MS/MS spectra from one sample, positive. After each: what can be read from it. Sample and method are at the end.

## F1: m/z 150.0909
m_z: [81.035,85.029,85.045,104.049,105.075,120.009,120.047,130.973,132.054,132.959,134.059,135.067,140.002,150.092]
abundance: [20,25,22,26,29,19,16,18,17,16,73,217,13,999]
ann: [null,null,null,"C7H6N+ (C2H6O lost)",null,null,null,null,null,null,"C8H8NO+ (CH4 lost)",null,null,"C9H12NO+ precursor"]
Interpretation: C9H12NO+; most likely C9H11NO as [M+H]+. No structure assigned. Estimated probability 0.93. RT 22 s.

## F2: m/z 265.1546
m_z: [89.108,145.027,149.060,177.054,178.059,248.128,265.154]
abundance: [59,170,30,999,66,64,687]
ann: ["C4H13N2+ (piece *NCCCCN)","C9H5O2+",null,"C10H9O3+ feruloyl acylium",null,"C14H18NO3+ (NH3 lost)","C14H21N2O3+ precursor"]
Interpretation: [M+H]+ of C14H20N2O3: Feruloylputrescine, COc1cc(C=CC(=O)NCCCCN)ccc1O. Class: Cinnamic acids and derivatives. Estimated probability 0.99. RT 90 s.
Structure candidates for C14H20N2O3 [M+H]+, most likely first: Feruloylputrescine, COc1cc(C=CC(=O)NCCCCN)ccc1O: 0.99 | something else: 0.01

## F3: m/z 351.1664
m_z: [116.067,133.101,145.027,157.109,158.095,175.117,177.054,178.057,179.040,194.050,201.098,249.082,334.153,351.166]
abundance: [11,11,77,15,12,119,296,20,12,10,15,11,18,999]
ann: [null,null,"C9H5O2+",null,"C11H12N+","C6H15N4O2+","C10H9O3+",null,null,null,"C7H13N4O3+",null,null,"C16H23N4O5+ precursor"]
Interpretation: C16H23N4O5+; most likely C16H22N4O5 as [M+H]+. No structure assigned. Class: Carboxylic acids and derivatives. Estimated probability 0.95. RT 85 s.
Structure candidates for C16H22N4O5 [M+H]+, most likely first: COc1cc(C=CC(=O)NC(CCCNC(=N)N)C(=O)O)ccc1O (in silico): 0.20 | COc1ccc(C=CC(=O)NC(CCCN=C(N)N)C(=O)O)cc1O: 0.06 | something else: 0.74

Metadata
Species: Citrus sinensis
MS platform: maXis 4G
Study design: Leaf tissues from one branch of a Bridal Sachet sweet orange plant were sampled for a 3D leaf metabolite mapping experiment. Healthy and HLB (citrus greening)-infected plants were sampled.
Sample: material: leaf; extract: ethanol (100%)
Study: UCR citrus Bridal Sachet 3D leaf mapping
